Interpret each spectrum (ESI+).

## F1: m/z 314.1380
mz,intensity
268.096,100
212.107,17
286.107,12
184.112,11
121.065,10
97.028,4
Coumarin 314, CCOC(=O)c1cc2cc3c4c(c2oc1=O)CCCN4CCC3 or a close isomer (C18H19NO4, [M+H]+). Confidence 0.94. Elutes at 1.1 min.
Fragment ions: 97.028 C5H5O2+ | 121.065 C8H9O+ (C10H11NO3 lost) | 184.112 C13H14N+ (C5H6O4 lost) | 212.107 C14H14NO+ (C4H6O3 lost) | 268.096 C16H14NO3+ (C2H6O lost) | 286.107 C16H16NO4+ (C2H4 lost)
Chance of each structure for C18H19NO4 [M+H]+: Coumarin 314, CCOC(=O)c1cc2cc3c4c(c2oc1=O)CCCN4CCC3: 0.45 | not listed: 0.55

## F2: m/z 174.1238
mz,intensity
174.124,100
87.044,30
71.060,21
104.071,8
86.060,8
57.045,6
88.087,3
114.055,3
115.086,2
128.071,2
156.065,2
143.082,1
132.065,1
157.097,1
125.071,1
C7H16N3O2+; most likely C7H15N3O2 as [M+H]+. No structure assigned. Class: Carboxylic acids and derivatives. Confidence 0.97. Elutes at 1.1 min.
Fragment ions: 57.045 C2H5N2+ (C5H11NO2 lost) | 71.060 C3H7N2+ (C4H9NO2 lost) | 86.060 C4H8NO+ (C3H8N2O lost) | 87.044 C4H7O2+ (C3H9N3 lost) | 88.087 C3H10N3+ (C4H6O2 lost) | 104.071 C4H10NO2+ (C3H6N2 lost) | 114.055 C5H8NO2+ (C2H8N2 lost) | 115.086 C5H11N2O+ (C2H5NO lost) | 125.071 C6H9N2O+ (CH7NO lost) | 128.071 C6H10NO2+ (CH6N2 lost) | 143.082 C6H11N2O2+ (CH5N lost) | 157.097 C7H13N2O2+ (NH3 lost) | 174.124 C7H16N3O2+ (precursor)
Chance of each structure for C7H15N3O2 [M+H]+: CN=C(NC)NCCCC(=O)O (in silico): 0.21 | not listed: 0.79

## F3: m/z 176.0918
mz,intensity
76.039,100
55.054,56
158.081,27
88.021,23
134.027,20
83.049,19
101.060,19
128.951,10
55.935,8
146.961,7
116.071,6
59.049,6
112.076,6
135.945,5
C7H14NO4+; most likely C7H13NO4 as [M+H]+. No structure assigned. Confidence 0.96. Elutes at 1.2 min.
Fragment ions: 55.054 C4H7+ (C3H7NO4 lost) | 59.049 C3H7O+ (C4H7NO3 lost) | 76.039 C2H6NO2+ (C5H8O2 lost) | 83.049 C5H7O+ (C2H7NO3 lost) | 101.060 C5H9O2+ (C2H5NO2 lost) | 112.076 C6H10NO+ (CH2O2 + H2O lost) | 116.071 C5H10NO2+ (C2H4O2 lost) | 158.081 C7H12NO3+ (H2O lost)

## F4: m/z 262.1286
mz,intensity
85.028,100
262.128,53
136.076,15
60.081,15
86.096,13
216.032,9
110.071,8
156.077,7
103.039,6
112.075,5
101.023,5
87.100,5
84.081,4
acylcarnitine; CAR 4:1;O2; C11H19NO6; [M+H]+. Only the carbons, unsaturation and extra oxygens of the chain are known. Elutes at 1.1 min.
Fragment ions: 60.081 C3H10N+ | 84.081 C5H10N+ (C6H10O6 lost) | 85.028 C4H5O2+ (C7H15NO4 lost) | 86.096 C5H12N+ (C6H8O6 lost) | 101.023 C4H5O3+ (C7H15NO3 lost) | 103.039 C4H7O3+ (C7H13NO3 lost) | 112.075 C6H10NO+ (C5H10O5 lost) | 136.076 C8H10NO+ (C3H10O5 lost) | 262.128 C11H20NO6+ (precursor)

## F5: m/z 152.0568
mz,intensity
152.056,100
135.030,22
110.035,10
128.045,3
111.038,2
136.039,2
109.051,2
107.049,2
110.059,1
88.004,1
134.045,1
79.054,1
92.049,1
Ion formula C5H6N5O+; adduct and structure open. Confidence 1.00. Elutes at 1.1 min.
Fragment ions: 109.051 C4H5N4+ (HNCO lost) | 110.035 C4H4N3O+ (CH2N2 lost) | 134.045 C5H4N5+ (H2O lost) | 135.030 C5H3N4O+ (NH3 lost) | 152.056 C5H6N5O+ (precursor)

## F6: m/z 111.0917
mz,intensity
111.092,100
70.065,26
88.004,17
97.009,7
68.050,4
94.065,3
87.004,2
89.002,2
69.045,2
Ion formula C6H11N2+; adduct and structure open. Confidence 1.00. Elutes at 1.0 min.
Fragment ions: 68.050 C4H6N+ (C2H5N lost) | 69.045 C3H5N2+ (C3H6 lost) | 70.065 C4H8N+ (C2H3N lost) | 94.065 C6H8N+ (NH3 lost) | 111.092 C6H11N2+ (precursor)

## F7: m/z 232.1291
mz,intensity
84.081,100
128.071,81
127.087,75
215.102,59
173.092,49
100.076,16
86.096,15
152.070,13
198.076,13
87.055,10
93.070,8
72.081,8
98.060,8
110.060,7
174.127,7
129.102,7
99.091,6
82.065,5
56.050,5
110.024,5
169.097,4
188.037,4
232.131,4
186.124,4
C9H18N3O4+; most likely C9H17N3O4 as [M+H]+. No structure assigned. Confidence 0.86. Elutes at 1.1 min.
Fragment ions: 56.050 C3H6N+ (C6H12N2O4 lost) | 72.081 C4H10N+ (C5H8N2O4 lost) | 82.065 C5H8N+ (C4H10N2O4 lost) | 84.081 C5H10N+ (C4H8N2O4 lost) | 86.096 C5H12N+ (C4H6N2O4 lost) | 87.055 C3H7N2O+ (C6H11NO3 lost) | 93.070 C7H9+ (C2H9N3O4 lost) | 98.060 C5H8NO+ (C4H10N2O3 lost) | 99.091 C5H11N2+ (C4H7NO4 lost) | 100.076 C5H10NO+ (C4H8N2O3 lost) | 110.024 C5H4NO2+ (C4H14N2O2 lost) | 110.060 C6H8NO+ (C3H10N2O3 lost) | 127.087 C6H11N2O+ (C3H7NO3 lost) | 128.071 C6H10NO2+ (C3H8N2O2 lost) | 129.102 C6H13N2O+ (C3H5NO3 lost) | 152.070 C8H10NO2+ (CH8N2O2 lost) | 169.097 C8H13N2O2+ (CH5NO2 lost) | 173.092 C7H13N2O3+ (C2H5NO lost) | 186.124 C8H16N3O2+ (CH2O2 lost) | 215.102 C9H15N2O4+ (NH3 lost) | 232.131 C9H18N3O4+ (precursor)
Chance of each structure for C9H17N3O4 [M+H]+: N-acetylhomocitrulline, CC(=O)NC(CCCCNC(N)=O)C(=O)O: 0.48 | not listed: 0.52

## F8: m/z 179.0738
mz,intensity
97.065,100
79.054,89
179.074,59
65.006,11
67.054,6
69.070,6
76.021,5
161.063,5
Ion formula C7H15O3S+; adduct and structure open. Confidence 0.99. Elutes at 1.1 min.
Fragment ions: 65.006 CH5OS+ (C6H10O2 lost) | 67.054 C5H7+ (C2H8O3S lost) | 69.070 C5H9+ (C2H6O3S lost) | 79.054 C6H7+ (CH8O3S lost) | 97.065 C6H9O+ (CH6O2S lost) | 161.063 C7H13O2S+ (H2O lost) | 179.074 C7H15O3S+ (precursor)

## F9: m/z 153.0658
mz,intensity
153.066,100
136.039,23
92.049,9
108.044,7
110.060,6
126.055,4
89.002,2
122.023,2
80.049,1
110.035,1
C7H8N2O2, seen as [M+H]+; assigned to N1-Methyl-2-pyridone-5-carboxamide, Cn1cc(C(N)=O)ccc1=O. Confidence 0.93. Elutes at 1.1 min.
Fragment ions: 80.049 C5H6N+ (C2H3NO2 lost) | 92.049 C6H6N+ (CH3NO2 lost) | 108.044 C6H6NO+ (CH3NO lost) | 110.060 C6H8NO+ (HNCO lost) | 122.023 C6H4NO2+ (CH5N lost) | 126.055 C6H8NO2+ (HCN lost) | 136.039 C7H6NO2+ (NH3 lost) | 153.066 C7H9N2O2+ (precursor)
Chance of each structure for C7H8N2O2 [M+H]+: N1-Methyl-2-pyridone-5-carboxamide, Cn1cc(C(N)=O)ccc1=O: 0.93 | not listed: 0.07

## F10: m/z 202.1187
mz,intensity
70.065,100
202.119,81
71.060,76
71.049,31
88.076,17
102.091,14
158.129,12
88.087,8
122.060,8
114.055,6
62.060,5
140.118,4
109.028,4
Tentative: 2-Oxo-5-(3,3-dimethylguanidine-1-yl)pentanoic acid (C8H15N3O3, [M+H]+), CN(C)C(=N)NCCCC(=O)C(=O)O, or a close isomer. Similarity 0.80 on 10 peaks. Elutes at 1.1 min.
Fragment ions: 70.065 C4H8N+ (C4H8N2O3 lost) | 71.060 C3H7N2+ (C5H9NO3 lost) | 88.087 C3H10N3+ (C5H6O3 lost) | 114.055 C5H8NO2+ (C3H8N2O lost) | 140.118 C7H14N3+ (CH2O3 lost) | 158.129 C7H16N3O+ (CO2 lost) | 202.119 C8H16N3O3+ (precursor)

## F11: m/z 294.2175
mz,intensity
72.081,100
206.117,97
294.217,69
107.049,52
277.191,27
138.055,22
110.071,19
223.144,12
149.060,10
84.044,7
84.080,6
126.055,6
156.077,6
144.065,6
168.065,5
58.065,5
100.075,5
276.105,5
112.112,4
Ion formula C16H28N3O2+; adduct and structure open. Confidence 0.99. Elutes at 1.2 min.
Fragment ions: 58.065 C3H8N+ | 72.081 C4H10N+ | 84.044 C4H6NO+ | 84.080 C5H10N+ | 100.075 C5H10NO+ (C11H18N2O lost) | 107.049 C7H7O+ (C9H21N3O lost) | 110.071 C5H8N3+ (C11H20O2 lost) | 112.112 C7H14N+ (C9H14N2O2 lost) | 126.055 C6H8NO2+ (C10H20N2 lost) | 138.055 C7H8NO2+ (C9H20N2 lost) | 149.060 C9H9O2+ (C7H19N3 lost) | 156.077 C6H10N3O2+ (C10H18 lost) | 206.117 C12H16NO2+ (C4H12N2 lost) | 223.144 C12H19N2O2+ (C4H9N lost) | 277.191 C16H25N2O2+ (NH3 lost) | 294.217 C16H28N3O2+ (precursor)

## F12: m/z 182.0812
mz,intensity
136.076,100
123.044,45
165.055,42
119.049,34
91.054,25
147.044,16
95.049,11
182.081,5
Ion formula C9H12NO3+; adduct and structure open. Confidence 1.00. Elutes at 1.1 min.
Fragment ions: 91.054 C7H7+ (C2H5NO3 lost) | 95.049 C6H7O+ (C3H5NO2 lost) | 119.049 C8H7O+ (CH5NO2 lost) | 123.044 C7H7O2+ (C2H5NO lost) | 136.076 C8H10NO+ (CH2O2 lost) | 147.044 C9H7O2+ (H2O + NH3 lost) | 165.055 C9H9O3+ (NH3 lost) | 182.081 C9H12NO3+ (precursor)

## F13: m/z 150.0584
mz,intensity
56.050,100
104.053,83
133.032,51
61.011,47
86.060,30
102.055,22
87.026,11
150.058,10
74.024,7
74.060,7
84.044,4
[M+H]+, C5H11NO2S, CSCCC(N)C(=O)O, Methionine [level 2]. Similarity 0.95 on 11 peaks. Elutes at 1.1 min.
Fragment ions: 56.050 C3H6N+ (C2H6O2S lost) | 61.011 C2H5S+ (C3H7NO2 lost) | 74.024 C2H4NO2+ (C3H8S lost) | 74.060 C3H8NO+ (C2H4OS lost) | 84.044 C4H6NO+ (CH6OS lost) | 87.026 C4H7S+ (CH5NO2 lost) | 102.055 C4H8NO2+ (CH4S lost) | 104.053 C4H10NS+ (CH2O2 lost) | 133.032 C5H9O2S+ (NH3 lost) | 150.058 C5H12NO2S+ (precursor)

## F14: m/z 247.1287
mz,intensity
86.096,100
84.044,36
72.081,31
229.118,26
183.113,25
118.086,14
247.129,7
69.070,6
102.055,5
C10H19N2O5+; most likely C10H18N2O5 as [M+H]+. No structure assigned. Class: Carboxylic acids and derivatives. Confidence 0.99. Elutes at 1.1 min.
Fragment ions: 69.070 C5H9+ (C5H10N2O5 lost) | 72.081 C4H10N+ (C6H9NO5 lost) | 84.044 C4H6NO+ (C6H13NO4 lost) | 86.096 C5H12N+ (C5H7NO5 lost) | 102.055 C4H8NO2+ (C6H11NO3 lost) | 118.086 C5H12NO2+ (C5H7NO3 lost) | 183.113 C9H15N2O2+ (CH2O2 + H2O lost) | 229.118 C10H17N2O4+ (H2O lost) | 247.129 C10H19N2O5+ (precursor)
Chance of each structure for C10H18N2O5 [M+H]+: Ile-Asp, CCC(C)C(N)C(=O)NC(CC(=O)O)C(=O)O: 0.14 | Leu-Asp, CC(C)CC(N)C(=O)NC(CC(=O)O)C(=O)O: 0.12 | Asp-Ile, CCC(C)C(NC(=O)C(N)CC(=O)O)C(=O)O: 0.03 | not listed: 0.71

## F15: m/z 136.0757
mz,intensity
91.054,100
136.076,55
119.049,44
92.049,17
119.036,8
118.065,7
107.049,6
Ion formula C8H10NO+; adduct and structure open. Possibly formed in the source. Confidence 1.00. Elutes at 1.1 min.
Fragment ions: 91.054 C7H7+ (CH3NO lost) | 92.049 C6H6N+ (C2H4O lost) | 107.049 C7H7O+ (CH3N lost) | 118.065 C8H8N+ (H2O lost) | 119.049 C8H7O+ (NH3 lost) | 136.076 C8H10NO+ (precursor)

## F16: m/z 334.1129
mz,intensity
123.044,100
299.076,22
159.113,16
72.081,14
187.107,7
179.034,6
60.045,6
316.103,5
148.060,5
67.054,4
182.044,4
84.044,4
Best ion formula, uncertain: C13H20NO9+. Confidence 0.55. Elutes at 1.1 min.
Fragment ions: 60.045 C2H6NO+ | 67.054 C5H7+ | 72.081 C4H10N+ | 84.044 C4H6NO+ | 123.044 C7H7O2+ | 148.060 C5H10NO4+ (C8H10O5 lost) | 179.034 C9H7O4+ (C4H13NO5 lost) | 182.044 C8H8NO4+ (C5H12O5 lost) | 299.076 C13H15O8+ (H2O + NH3 lost) | 316.103 C13H18NO8+ (H2O lost)

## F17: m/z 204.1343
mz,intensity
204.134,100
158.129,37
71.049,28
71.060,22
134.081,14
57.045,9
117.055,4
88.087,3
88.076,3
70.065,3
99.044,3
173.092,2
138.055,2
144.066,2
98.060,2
Level 3: related to the [M+H]+ ion of Symmetric dimethylarginine, CN=C(NC)NCCCC(N)C(=O)O, with +O -HN (+0.9840 Da). 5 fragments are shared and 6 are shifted. So [M+H]+ of C8H17N3O3. Treat the relationship as a lead only. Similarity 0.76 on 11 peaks. Elutes at 1.1 min.
Fragment ions: 57.045 C2H5N2+ (C6H13NO3 lost) | 70.065 C4H8N+ (C4H10N2O3 lost) | 71.049 C4H7O+ (C4H11N3O2 lost) | 71.060 C3H7N2+ (C5H11NO3 lost) | 88.076 C4H10NO+ (C4H8N2O2 lost) | 88.087 C3H10N3+ (C5H8O3 lost) | 98.060 C5H8NO+ (C3H10N2O2 lost) | 117.055 C5H9O3+ (C3H9N3 lost) | 134.081 C5H12NO3+ (C3H6N2 lost) | 158.129 C7H16N3O+ (CH2O2 lost) | 173.092 C7H13N2O3+ (CH5N lost) | 204.134 C8H18N3O3+ (precursor)

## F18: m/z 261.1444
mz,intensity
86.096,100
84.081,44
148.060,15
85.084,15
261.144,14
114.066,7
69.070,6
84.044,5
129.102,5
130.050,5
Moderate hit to Leu-Glu, CC(C)CC(N)C(=O)NC(CCC(=O)O)C(=O)O; C11H20N2O5 as [M+H]+. The formula is firmer than the structure. Elutes at 1.2 min.
Fragment ions: 69.070 C5H9+ (C6H12N2O5 lost) | 84.044 C4H6NO+ (C7H15NO4 lost) | 84.081 C5H10N+ (C6H11NO5 lost) | 86.096 C5H12N+ (C6H9NO5 lost) | 129.102 C6H13N2O+ (C5H8O4 lost) | 130.050 C5H8NO3+ (C6H13NO2 lost) | 148.060 C5H10NO4+ (C6H11NO lost) | 261.144 C11H21N2O5+ (precursor)

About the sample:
Organism or sample type: Mus musculus
Mass spectrometer: Q Exactive
Study design: Mice were fed a normal, iron-enriched (0.6% Fe) or iron-depleted diet for about three months. Fecal metabolites were tracked over time to see how dietary iron changes the gut metabolome.
This injection: treatment: normal chow diet (control); extract: methanol-water (4:1); method: C18 reverse phase, positive ESI, Q Exactive; health: healthy; time: day 61; material: feces
Dataset: Mouse dietary study - iron supplementation and depletion
Tags: Dietary study, iron, metals
